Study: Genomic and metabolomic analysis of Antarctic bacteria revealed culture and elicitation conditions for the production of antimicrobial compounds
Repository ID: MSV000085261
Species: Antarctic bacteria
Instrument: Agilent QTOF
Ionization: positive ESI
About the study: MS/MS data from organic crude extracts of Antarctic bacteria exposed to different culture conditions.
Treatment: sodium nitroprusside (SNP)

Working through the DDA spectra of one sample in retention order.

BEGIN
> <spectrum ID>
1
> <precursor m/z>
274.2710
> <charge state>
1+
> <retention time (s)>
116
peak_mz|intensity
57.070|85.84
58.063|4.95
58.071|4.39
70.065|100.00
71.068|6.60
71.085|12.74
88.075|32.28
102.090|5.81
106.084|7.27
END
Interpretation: The ion is C16H36NO2+. Confidence 0.99.
Chance of each structure: 0.33 Lauryldiethanolamine, CCCCCCCCCCCCN(CCO)CCO as [M+H]+; 0.05 2-[2-ethyldecyl(2-hydroxyethyl)amino]ethanol, CCCCCCCCC(CC)CN(CCO)CCO as [M+H]+; 0.04 Palmitic acid, CCCCCCCCCCCCCCCC(=O)O as [M+NH4]+; 0.58 other

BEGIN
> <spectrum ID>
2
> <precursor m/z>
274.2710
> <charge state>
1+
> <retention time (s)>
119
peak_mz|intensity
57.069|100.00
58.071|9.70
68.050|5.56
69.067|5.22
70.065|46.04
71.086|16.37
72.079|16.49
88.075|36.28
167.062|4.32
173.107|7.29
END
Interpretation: The ion is C16H36NO2+. Confidence 0.99.
Chance of each structure: 0.33 Lauryldiethanolamine, CCCCCCCCCCCCN(CCO)CCO as [M+H]+; 0.05 2-[2-ethyldecyl(2-hydroxyethyl)amino]ethanol, CCCCCCCCC(CC)CN(CCO)CCO as [M+H]+; 0.04 Palmitic acid, CCCCCCCCCCCCCCCC(=O)O as [M+NH4]+; 0.58 other

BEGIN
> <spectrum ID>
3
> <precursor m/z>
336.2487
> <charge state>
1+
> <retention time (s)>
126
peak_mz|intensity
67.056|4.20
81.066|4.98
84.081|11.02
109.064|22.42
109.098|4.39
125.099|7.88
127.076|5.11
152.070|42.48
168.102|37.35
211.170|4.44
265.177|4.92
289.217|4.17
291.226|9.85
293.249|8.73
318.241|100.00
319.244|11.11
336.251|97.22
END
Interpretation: C18H35NNaO3+; most likely C18H35NO3 as [M+Na]+. No structure assigned. Another ion of the same compound would help confirm this. Confidence 0.91.

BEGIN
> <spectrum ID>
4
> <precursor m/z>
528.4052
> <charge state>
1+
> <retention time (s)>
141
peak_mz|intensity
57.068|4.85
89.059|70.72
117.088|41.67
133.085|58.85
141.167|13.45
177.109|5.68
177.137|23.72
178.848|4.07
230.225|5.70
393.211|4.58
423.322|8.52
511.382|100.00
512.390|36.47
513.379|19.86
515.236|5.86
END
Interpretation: The ion is C26H58NO9+. Class: Organooxygen compounds. Confidence 0.95.

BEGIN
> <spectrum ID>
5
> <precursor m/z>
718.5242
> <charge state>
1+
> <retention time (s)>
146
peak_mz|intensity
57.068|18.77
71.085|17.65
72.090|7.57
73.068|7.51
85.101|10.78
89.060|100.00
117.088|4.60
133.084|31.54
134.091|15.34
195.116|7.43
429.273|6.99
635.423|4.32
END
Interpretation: C35H76NO13+; most likely C35H72O13 as [M+NH4]+. No structure assigned. Class: Organooxygen compounds. Confidence 0.95.
Chance of each structure for C35H72O13 [M+NH4]+: 0.48 CCCCCCCCCCCOCCOCCOCCOCCOCCOCCOCCOCCOCCOCCOCCOCCO; 0.52 other

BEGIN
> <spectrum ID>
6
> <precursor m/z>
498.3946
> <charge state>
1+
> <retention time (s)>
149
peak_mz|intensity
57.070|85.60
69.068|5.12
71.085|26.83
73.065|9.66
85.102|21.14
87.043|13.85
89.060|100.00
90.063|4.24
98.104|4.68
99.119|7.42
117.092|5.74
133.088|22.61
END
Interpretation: The ion is C25H56NO8+. Class: Organooxygen compounds. Confidence 0.96.

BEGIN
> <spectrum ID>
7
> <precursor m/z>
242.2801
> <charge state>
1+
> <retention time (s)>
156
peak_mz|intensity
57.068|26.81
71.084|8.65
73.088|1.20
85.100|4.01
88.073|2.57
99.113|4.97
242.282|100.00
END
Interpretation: The ion is C16H36N+. Class: Organonitrogen compounds. Confidence 0.92.

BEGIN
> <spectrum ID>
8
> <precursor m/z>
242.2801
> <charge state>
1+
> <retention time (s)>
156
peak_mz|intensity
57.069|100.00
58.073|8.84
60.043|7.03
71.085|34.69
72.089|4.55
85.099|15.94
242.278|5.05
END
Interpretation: The ion is C16H36N+. Class: Organonitrogen compounds. Confidence 1.00.

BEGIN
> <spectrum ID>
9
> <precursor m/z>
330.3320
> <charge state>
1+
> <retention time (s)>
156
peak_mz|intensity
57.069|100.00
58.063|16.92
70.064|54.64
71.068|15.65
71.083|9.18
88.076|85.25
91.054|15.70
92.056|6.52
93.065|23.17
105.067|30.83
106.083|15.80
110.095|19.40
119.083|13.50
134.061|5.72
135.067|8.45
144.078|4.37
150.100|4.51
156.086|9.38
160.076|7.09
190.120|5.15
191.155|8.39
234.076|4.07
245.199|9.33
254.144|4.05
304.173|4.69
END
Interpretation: The ion is C20H44NO2+. Confidence 0.99.
Chance of each structure: 0.53 2-[hexadecyl(2-hydroxyethyl)amino]ethanol, CCCCCCCCCCCCCCCCN(CCO)CCO as [M+H]+; 0.04 eicosanoate, CCCCCCCCCCCCCCCCCCCC(=O)O as [M+NH4]+; 0.43 other

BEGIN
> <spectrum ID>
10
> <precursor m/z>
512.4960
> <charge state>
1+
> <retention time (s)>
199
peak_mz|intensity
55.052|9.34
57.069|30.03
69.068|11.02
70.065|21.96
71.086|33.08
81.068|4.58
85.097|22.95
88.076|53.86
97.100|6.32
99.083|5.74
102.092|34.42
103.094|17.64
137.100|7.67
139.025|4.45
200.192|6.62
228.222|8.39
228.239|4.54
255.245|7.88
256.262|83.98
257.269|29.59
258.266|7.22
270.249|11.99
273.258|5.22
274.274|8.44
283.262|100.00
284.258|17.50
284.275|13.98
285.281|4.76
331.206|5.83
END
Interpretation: The ion is C32H66NO3+. Confidence 0.99.

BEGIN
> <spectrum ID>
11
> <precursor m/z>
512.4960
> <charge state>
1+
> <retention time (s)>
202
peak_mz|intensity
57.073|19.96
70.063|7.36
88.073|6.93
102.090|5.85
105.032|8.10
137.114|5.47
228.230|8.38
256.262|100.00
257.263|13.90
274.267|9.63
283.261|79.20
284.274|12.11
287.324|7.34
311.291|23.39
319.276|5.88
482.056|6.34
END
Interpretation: The ion is C32H66NO3+. Confidence 0.99.
